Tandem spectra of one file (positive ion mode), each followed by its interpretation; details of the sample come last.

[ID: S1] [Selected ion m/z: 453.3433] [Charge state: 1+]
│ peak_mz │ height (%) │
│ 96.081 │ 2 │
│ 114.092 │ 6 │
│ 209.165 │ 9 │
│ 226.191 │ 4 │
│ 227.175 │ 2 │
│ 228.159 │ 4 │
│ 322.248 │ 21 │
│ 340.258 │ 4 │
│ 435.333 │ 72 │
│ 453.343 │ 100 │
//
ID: The ion is C24H45N4O4+. RT = 259 s.
Annotated peaks: 453.343 C24H45N4O4+ (precursor) | 435.333 C24H43N4O3+ (H2O lost) | 340.258 C18H34N3O3+ | 322.248 C18H32N3O2+ | 228.159 C12H22NO3+ | 226.191 C12H24N3O+ | 209.165 C12H21N2O+ | 114.092 C6H12NO+

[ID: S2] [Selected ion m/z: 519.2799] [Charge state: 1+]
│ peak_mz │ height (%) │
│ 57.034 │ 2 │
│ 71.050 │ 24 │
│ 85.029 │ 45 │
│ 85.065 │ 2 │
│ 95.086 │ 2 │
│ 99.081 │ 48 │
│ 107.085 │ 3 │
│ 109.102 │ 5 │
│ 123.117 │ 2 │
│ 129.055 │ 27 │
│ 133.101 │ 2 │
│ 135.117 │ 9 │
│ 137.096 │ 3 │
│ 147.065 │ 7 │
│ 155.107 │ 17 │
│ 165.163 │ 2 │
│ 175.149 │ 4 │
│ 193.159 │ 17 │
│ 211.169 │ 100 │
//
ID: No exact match. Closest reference: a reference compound, CC1CCC2(O1)C(C)(C)CC(OC1OC(COC3OCC(O)(CO)C3O)C(O)C(O)C1O)CC2(C)O ([M+H-H2O]+ 505.2643), shifted by +14.0157 (+CH2). That gives C25H43O11+. Reads as one more CH2 (methylated form or homolog). The formula is firmer than the structure. RT = 270 s.
Annotated peaks: 211.169 C13H23O2+ | 193.159 C13H21O+ | 175.149 C13H19+ | 165.163 C12H21+ | 155.107 C9H15O2+ | 147.065 C6H11O4+ | 137.096 C9H13O+ | 135.117 C10H15+ | 133.101 C10H13+ | 129.055 C6H9O3+ | 123.117 C9H15+ | 109.102 C8H13+ | 107.085 C8H11+ | 99.081 C6H11O+ | 95.086 C7H11+ | 85.065 C5H9O+ | 85.029 C4H5O2+ | 71.050 C4H7O+

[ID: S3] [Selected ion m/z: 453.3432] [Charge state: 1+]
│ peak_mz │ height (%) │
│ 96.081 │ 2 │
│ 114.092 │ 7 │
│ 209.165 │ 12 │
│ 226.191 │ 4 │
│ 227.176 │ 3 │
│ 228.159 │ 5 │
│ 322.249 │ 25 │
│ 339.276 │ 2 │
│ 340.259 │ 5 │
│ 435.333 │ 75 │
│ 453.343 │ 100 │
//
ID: The ion is C24H45N4O4+. RT = 256 s.
Annotated peaks: 453.343 C24H45N4O4+ (precursor) | 435.333 C24H43N4O3+ (H2O lost) | 340.259 C18H34N3O3+ | 322.249 C18H32N3O2+ | 228.159 C12H22NO3+ | 226.191 C12H24N3O+ | 209.165 C12H21N2O+ | 114.092 C6H12NO+

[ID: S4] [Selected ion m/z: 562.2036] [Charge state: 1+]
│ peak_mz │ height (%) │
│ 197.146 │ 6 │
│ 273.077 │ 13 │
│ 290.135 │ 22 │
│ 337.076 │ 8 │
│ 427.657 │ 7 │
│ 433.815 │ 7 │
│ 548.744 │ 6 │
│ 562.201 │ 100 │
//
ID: Not annotated. RT = 270 s

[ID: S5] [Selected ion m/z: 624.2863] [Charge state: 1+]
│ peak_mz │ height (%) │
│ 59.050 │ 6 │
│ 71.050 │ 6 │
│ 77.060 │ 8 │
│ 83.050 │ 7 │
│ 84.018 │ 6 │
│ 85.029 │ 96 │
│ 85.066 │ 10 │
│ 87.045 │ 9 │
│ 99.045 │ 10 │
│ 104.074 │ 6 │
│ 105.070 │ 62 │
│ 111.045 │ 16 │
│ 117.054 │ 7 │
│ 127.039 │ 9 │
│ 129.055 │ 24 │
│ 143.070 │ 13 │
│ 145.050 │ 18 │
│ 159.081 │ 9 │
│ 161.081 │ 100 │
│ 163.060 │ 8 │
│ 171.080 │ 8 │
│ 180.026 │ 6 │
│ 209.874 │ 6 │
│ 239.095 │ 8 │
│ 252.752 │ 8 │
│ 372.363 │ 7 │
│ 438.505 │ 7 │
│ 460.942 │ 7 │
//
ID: Ion C27H46NO15+, likely [M+NH4]+ of C27H42O15; structure open. Class: Organooxygen compounds. RT = 243 s.
Annotated peaks: 171.080 C12H11O+ | 163.060 C6H11O5+ | 161.081 C7H13O4+ | 159.081 C11H11O+ | 145.050 C6H9O4+ | 143.070 C7H11O3+ | 129.055 C6H9O3+ | 127.039 C6H7O3+ | 117.054 C5H9O3+ | 111.045 C6H7O2+ | 105.070 C8H9+ | 99.045 C5H7O2+ | 87.045 C4H7O2+ | 85.066 C5H9O+ | 85.029 C4H5O2+ | 83.050 C5H7O+ | 77.060 C3H9O2+ | 71.050 C4H7O+ | 59.050 C3H7O+

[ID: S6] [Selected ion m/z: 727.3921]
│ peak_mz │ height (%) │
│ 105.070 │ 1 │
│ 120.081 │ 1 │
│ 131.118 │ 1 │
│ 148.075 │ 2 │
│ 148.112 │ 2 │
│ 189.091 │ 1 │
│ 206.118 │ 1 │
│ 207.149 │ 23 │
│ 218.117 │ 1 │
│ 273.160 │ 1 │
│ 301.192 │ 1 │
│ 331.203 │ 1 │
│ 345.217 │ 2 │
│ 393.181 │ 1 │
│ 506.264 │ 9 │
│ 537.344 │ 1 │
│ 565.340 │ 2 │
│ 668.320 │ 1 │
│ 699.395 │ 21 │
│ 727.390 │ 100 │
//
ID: Not annotated. RT = 266 s

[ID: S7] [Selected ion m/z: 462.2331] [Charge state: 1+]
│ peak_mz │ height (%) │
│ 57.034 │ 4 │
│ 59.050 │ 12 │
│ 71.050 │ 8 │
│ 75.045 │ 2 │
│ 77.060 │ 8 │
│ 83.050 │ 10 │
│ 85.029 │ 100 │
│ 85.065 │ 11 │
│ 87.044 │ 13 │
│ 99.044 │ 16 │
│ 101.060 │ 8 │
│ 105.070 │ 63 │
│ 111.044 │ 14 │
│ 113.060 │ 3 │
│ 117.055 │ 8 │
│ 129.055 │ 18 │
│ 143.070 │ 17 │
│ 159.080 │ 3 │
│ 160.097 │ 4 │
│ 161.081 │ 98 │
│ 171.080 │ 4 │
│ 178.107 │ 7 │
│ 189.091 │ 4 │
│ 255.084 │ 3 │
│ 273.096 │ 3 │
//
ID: Ion C21H36NO10+, likely [M+NH4]+ of C21H32O10; structure open. RT = 259 s.
Ranked candidates for C21H32O10 [M+NH4]+: 9% COC1C(O)C(C)OC(OC2C(OCCc3ccccc3)OC(CO)C(O)C2O)C1O (in silico) | 8% COC1C(O)C(C)OC(OCC2OC(OCCc3ccccc3)C(O)C(O)C2O)C1O (in silico) | 83% other
Annotated peaks: 178.107 C7H16NO4+ | 171.080 C12H11O+ | 161.081 C7H13O4+ | 143.070 C7H11O3+ | 129.055 C6H9O3+ | 117.055 C5H9O3+ | 111.044 C6H7O2+ | 105.070 C8H9+ | 101.060 C5H9O2+ | 99.044 C5H7O2+ | 87.044 C4H7O2+ | 85.065 C5H9O+ | 85.029 C4H5O2+ | 83.050 C5H7O+ | 77.060 C3H9O2+ | 71.050 C4H7O+ | 59.050 C3H7O+

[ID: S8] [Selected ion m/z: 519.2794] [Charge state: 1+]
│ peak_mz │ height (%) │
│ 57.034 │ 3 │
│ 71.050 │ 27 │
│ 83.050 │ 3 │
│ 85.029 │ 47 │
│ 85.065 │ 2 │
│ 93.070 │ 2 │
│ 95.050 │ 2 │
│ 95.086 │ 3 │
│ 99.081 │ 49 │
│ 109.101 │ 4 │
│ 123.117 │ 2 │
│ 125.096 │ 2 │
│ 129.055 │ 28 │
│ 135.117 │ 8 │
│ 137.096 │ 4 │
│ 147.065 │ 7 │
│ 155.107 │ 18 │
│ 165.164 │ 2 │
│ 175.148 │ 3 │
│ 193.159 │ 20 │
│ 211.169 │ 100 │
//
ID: Level 3: related to the [M+H-H2O]+ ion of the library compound, CC1CCC2(O1)C(C)(C)CC(OC1OC(COC3OCC(O)(CO)C3O)C(O)C(O)C1O)CC2(C)O, with +CH2 (+14.0157 Da). That gives C25H43O11+. Probably one more CH2 (methylated form or homolog); the site is not known. The scaffold is a hypothesis. RT = 269 s.
Annotated peaks: 211.169 C13H23O2+ | 193.159 C13H21O+ | 175.148 C13H19+ | 165.164 C12H21+ | 155.107 C9H15O2+ | 147.065 C6H11O4+ | 137.096 C9H13O+ | 135.117 C10H15+ | 129.055 C6H9O3+ | 125.096 C8H13O+ | 123.117 C9H15+ | 109.101 C8H13+ | 99.081 C6H11O+ | 95.086 C7H11+ | 95.050 C6H7O+ | 93.070 C7H9+ | 85.065 C5H9O+ | 85.029 C4H5O2+ | 83.050 C5H7O+ | 71.050 C4H7O+

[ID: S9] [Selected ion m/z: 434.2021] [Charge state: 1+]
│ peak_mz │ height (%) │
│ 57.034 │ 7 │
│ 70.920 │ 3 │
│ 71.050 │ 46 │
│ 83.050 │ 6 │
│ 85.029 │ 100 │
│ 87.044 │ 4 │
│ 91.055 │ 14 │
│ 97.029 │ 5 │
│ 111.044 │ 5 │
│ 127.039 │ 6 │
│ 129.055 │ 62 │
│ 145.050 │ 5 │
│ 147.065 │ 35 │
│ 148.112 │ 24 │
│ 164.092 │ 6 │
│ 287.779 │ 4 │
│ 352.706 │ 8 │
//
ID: The ion is C19H32NO10+. Class: Organooxygen compounds. RT = 235 s.
Annotated peaks: 164.092 C6H14NO4+ | 147.065 C6H11O4+ | 145.050 C6H9O4+ | 129.055 C6H9O3+ | 127.039 C6H7O3+ | 111.044 C6H7O2+ | 97.029 C5H5O2+ | 91.055 C7H7+ | 85.029 C4H5O2+ | 83.050 C5H7O+ | 71.050 C4H7O+ | 57.034 C3H5O+

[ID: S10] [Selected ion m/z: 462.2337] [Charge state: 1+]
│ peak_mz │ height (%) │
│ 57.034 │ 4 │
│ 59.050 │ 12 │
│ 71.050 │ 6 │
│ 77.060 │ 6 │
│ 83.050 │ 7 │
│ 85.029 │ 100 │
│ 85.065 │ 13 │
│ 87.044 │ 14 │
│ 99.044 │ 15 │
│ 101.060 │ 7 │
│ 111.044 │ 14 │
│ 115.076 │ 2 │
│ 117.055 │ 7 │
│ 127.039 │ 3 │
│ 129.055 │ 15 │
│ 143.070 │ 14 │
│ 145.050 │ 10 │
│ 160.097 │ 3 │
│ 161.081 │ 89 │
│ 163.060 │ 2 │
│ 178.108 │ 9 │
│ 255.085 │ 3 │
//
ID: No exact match. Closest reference: 2-Phenylethyl D-rutinoside, CC1OC(OCC2OC(OCCc3ccccc3)C(O)C(O)C2O)C(O)C(O)C1O ([M+NH4]+ 448.2177), shifted by +14.0157 (+CH2). Ion C21H36NO10+, neutral C21H32O10. The scaffold is a hypothesis. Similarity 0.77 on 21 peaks. RT = 265 s.
Annotated peaks: 178.108 C7H16NO4+ | 163.060 C6H11O5+ | 161.081 C7H13O4+ | 160.097 C7H14NO3+ | 145.050 C6H9O4+ | 143.070 C7H11O3+ | 129.055 C6H9O3+ | 127.039 C6H7O3+ | 117.055 C5H9O3+ | 111.044 C6H7O2+ | 101.060 C5H9O2+ | 99.044 C5H7O2+ | 87.044 C4H7O2+ | 85.065 C5H9O+ | 85.029 C4H5O2+ | 83.050 C5H7O+ | 71.050 C4H7O+ | 59.050 C3H7O+ | 57.034 C3H5O+

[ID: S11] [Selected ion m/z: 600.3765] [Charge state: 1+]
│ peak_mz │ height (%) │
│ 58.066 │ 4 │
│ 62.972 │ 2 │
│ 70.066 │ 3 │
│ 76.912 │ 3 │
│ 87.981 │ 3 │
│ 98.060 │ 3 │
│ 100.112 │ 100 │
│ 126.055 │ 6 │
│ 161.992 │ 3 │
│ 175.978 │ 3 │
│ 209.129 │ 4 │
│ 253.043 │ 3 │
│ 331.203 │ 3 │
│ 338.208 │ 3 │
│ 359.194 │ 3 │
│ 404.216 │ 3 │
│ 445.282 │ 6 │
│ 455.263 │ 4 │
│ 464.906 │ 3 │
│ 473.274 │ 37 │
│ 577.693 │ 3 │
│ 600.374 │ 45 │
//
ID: Not annotated. RT = 285 s

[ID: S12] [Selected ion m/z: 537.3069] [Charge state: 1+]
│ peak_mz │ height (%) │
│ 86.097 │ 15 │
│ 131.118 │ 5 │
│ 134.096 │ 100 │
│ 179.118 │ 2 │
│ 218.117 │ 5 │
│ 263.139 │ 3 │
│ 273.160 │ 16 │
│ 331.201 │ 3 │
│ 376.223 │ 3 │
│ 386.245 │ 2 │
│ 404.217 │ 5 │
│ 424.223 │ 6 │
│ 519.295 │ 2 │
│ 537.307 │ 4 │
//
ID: Ion C30H41N4O5+, likely [M+H]+ of C30H40N4O5; structure open. RT = 263 s.
Annotated peaks: 537.307 C30H41N4O5+ (precursor) | 424.223 C24H30N3O4+ | 404.217 C21H30N3O5+ | 273.160 C16H21N2O2+ | 218.117 C13H16NO2+ | 134.096 C9H12N+ | 131.118 C6H15N2O+ | 86.097 C5H12N+

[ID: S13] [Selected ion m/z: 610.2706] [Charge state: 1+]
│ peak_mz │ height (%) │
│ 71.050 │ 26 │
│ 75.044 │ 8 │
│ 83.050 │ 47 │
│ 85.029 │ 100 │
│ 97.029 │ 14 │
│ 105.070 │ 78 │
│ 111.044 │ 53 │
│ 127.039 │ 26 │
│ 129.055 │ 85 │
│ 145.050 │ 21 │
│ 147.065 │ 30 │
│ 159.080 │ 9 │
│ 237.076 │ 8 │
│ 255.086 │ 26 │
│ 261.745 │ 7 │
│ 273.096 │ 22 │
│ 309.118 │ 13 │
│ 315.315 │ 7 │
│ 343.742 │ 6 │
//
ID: Ion C26H44NO15+, likely [M+NH4]+ of C26H40O15; structure open. RT = 237 s.
Annotated peaks: 309.118 C12H21O9+ | 273.096 C12H17O7+ | 255.086 C12H15O6+ | 237.076 C12H13O5+ | 159.080 C11H11O+ | 147.065 C6H11O4+ | 145.050 C6H9O4+ | 129.055 C6H9O3+ | 127.039 C6H7O3+ | 111.044 C6H7O2+ | 105.070 C8H9+ | 97.029 C5H5O2+ | 85.029 C4H5O2+ | 83.050 C5H7O+ | 75.044 C3H7O2+ | 71.050 C4H7O+

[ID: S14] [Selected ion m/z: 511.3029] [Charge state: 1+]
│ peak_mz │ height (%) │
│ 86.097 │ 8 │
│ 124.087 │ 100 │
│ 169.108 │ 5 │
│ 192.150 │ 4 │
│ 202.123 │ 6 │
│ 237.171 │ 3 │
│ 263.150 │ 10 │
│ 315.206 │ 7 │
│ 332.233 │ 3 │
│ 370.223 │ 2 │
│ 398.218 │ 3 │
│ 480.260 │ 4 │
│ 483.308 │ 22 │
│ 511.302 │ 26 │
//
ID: Ion C27H39N6O4+, likely [M+H]+ of C27H38N6O4; structure open. Class: Carboxylic acids and derivatives. RT = 251 s.
Annotated peaks: 511.302 C27H39N6O4+ (precursor) | 483.308 C26H39N6O3+ (CO lost) | 480.260 C26H34N5O4+ (CH5N lost) | 315.206 C19H27N2O2+ | 263.150 C13H19N4O2+ | 202.123 C13H16NO+ | 192.150 C11H18N3+ | 169.108 C7H13N4O+ | 124.087 C6H10N3+ | 86.097 C5H12N+

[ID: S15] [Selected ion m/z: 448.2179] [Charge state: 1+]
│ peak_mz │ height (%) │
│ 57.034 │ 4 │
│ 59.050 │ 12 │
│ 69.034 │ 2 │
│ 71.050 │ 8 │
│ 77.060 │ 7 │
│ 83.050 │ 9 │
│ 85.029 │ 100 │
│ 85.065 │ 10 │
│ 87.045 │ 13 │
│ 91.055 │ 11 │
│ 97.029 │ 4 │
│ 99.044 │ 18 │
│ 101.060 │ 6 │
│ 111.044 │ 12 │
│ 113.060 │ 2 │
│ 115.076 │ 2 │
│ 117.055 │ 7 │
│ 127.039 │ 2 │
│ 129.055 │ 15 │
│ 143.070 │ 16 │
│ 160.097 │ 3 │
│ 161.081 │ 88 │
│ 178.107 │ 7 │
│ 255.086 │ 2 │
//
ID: Ion C20H34NO10+, likely [M+NH4]+ of C20H30O10; structure open. Class: Organooxygen compounds. RT = 244 s.
Annotated peaks: 178.107 C7H16NO4+ | 161.081 C7H13O4+ | 143.070 C7H11O3+ | 129.055 C6H9O3+ | 117.055 C5H9O3+ | 111.044 C6H7O2+ | 101.060 C5H9O2+ | 99.044 C5H7O2+ | 91.055 C7H7+ | 87.045 C4H7O2+ | 85.065 C5H9O+ | 85.029 C4H5O2+ | 83.050 C5H7O+ | 77.060 C3H9O2+ | 71.050 C4H7O+ | 59.050 C3H7O+ | 57.034 C3H5O+

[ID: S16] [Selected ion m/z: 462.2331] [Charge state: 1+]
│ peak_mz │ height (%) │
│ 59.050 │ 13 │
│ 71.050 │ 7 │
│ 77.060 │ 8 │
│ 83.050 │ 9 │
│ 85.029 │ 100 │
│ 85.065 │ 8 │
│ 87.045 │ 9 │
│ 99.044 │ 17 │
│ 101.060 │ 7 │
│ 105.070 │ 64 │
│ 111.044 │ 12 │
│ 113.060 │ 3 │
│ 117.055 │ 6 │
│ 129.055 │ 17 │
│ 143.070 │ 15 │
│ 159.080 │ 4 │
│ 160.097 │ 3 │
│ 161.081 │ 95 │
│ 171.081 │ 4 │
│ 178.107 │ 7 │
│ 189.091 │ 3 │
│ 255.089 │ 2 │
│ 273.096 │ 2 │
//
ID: Ion C21H36NO10+, likely [M+NH4]+ of C21H32O10; structure open. Class: Organooxygen compounds. RT = 260 s.
Ranked candidates for C21H32O10 [M+NH4]+: 9% COC1C(O)C(C)OC(OC2C(OCCc3ccccc3)OC(CO)C(O)C2O)C1O (in silico) | 8% COC1C(O)C(C)OC(OCC2OC(OCCc3ccccc3)C(O)C(O)C2O)C1O (in silico) | 83% other
Annotated peaks: 178.107 C7H16NO4+ | 171.081 C12H11O+ | 161.081 C7H13O4+ | 143.070 C7H11O3+ | 129.055 C6H9O3+ | 117.055 C5H9O3+ | 111.044 C6H7O2+ | 105.070 C8H9+ | 101.060 C5H9O2+ | 99.044 C5H7O2+ | 87.045 C4H7O2+ | 85.065 C5H9O+ | 85.029 C4H5O2+ | 83.050 C5H7O+ | 77.060 C3H9O2+ | 71.050 C4H7O+ | 59.050 C3H7O+

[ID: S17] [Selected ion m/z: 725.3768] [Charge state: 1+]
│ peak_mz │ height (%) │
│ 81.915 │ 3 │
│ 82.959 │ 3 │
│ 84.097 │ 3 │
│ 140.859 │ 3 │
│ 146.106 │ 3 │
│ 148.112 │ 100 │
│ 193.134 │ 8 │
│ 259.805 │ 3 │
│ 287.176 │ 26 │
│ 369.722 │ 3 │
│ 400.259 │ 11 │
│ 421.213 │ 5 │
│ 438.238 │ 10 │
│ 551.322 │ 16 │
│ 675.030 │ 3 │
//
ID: Not annotated. RT = 276 s

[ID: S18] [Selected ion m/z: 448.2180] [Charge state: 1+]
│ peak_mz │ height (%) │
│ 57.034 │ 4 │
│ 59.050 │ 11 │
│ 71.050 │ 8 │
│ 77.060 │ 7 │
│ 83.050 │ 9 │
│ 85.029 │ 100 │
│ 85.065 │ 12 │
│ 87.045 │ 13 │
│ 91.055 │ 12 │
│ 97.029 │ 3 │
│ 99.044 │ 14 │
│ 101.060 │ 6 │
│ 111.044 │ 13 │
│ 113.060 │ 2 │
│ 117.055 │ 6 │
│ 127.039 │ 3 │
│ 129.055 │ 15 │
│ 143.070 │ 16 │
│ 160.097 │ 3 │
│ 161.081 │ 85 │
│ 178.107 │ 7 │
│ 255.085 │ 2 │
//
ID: Ion C20H34NO10+, likely [M+NH4]+ of C20H30O10; structure open. Class: Organooxygen compounds. RT = 243 s.
Annotated peaks: 178.107 C7H16NO4+ | 161.081 C7H13O4+ | 143.070 C7H11O3+ | 129.055 C6H9O3+ | 117.055 C5H9O3+ | 111.044 C6H7O2+ | 101.060 C5H9O2+ | 99.044 C5H7O2+ | 91.055 C7H7+ | 87.045 C4H7O2+ | 85.065 C5H9O+ | 85.029 C4H5O2+ | 83.050 C5H7O+ | 77.060 C3H9O2+ | 71.050 C4H7O+ | 59.050 C3H7O+ | 57.034 C3H5O+

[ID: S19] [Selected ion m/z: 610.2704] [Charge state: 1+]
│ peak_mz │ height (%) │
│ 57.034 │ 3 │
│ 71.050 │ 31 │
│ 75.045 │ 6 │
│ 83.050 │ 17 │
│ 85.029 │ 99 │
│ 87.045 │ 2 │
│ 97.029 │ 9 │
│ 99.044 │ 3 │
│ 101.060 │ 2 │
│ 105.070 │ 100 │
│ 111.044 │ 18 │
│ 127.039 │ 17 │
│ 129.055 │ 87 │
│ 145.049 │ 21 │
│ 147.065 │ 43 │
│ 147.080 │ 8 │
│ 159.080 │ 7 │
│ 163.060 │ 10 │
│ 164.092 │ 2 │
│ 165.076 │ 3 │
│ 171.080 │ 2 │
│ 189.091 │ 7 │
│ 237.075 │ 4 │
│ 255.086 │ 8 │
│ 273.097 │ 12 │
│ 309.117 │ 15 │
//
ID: Ion C26H44NO15+, likely [M+NH4]+ of C26H40O15; structure open. RT = 235 s.
Annotated peaks: 309.117 C12H21O9+ | 273.097 C12H17O7+ | 255.086 C12H15O6+ | 237.075 C12H13O5+ | 189.091 C12H13O2+ | 163.060 C6H11O5+ | 159.080 C11H11O+ | 147.080 C10H11O+ | 147.065 C6H11O4+ | 145.049 C6H9O4+ | 129.055 C6H9O3+ | 127.039 C6H7O3+ | 111.044 C6H7O2+ | 105.070 C8H9+ | 97.029 C5H5O2+ | 85.029 C4H5O2+ | 83.050 C5H7O+ | 75.045 C3H7O2+ | 71.050 C4H7O+

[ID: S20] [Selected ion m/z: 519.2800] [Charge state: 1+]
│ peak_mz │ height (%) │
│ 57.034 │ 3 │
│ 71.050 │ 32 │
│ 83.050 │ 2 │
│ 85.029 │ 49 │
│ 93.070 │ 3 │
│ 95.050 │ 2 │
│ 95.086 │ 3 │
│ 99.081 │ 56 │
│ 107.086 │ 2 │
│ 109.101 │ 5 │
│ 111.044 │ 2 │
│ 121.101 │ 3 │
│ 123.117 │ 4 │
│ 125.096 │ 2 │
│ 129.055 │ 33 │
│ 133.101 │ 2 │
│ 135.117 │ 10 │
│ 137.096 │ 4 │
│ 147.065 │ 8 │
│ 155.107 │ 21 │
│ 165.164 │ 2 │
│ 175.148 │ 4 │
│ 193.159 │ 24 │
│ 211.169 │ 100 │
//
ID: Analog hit: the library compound | CC1CCC2(O1)C(C)(C)CC(OC1OC(COC3OCC(O)(CO)C3O)C(O)C(O)C1O)CC2(C)O | [M+H-H2O]+ | delta +14.0157 | +CH2. Ion formula C25H43O11+. Most simply one more CH2 (methylated form or homolog), position undetermined. The scaffold is a hypothesis. RT = 273 s.
Annotated peaks: 211.169 C13H23O2+ | 193.159 C13H21O+ | 175.148 C13H19+ | 165.164 C12H21+ | 155.107 C9H15O2+ | 147.065 C6H11O4+ | 137.096 C9H13O+ | 135.117 C10H15+ | 133.101 C10H13+ | 129.055 C6H9O3+ | 125.096 C8H13O+ | 123.117 C9H15+ | 121.101 C9H13+ | 111.044 C6H7O2+ | 109.101 C8H13+ | 107.086 C8H11+ | 99.081 C6H11O+ | 95.086 C7H11+ | 95.050 C6H7O+ | 93.070 C7H9+ | 85.029 C4H5O2+ | 83.050 C5H7O+ | 71.050 C4H7O+

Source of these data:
Sample origin: Encephalartos altensteinii
Mass spectrometer: Orbitrap Fusion
Run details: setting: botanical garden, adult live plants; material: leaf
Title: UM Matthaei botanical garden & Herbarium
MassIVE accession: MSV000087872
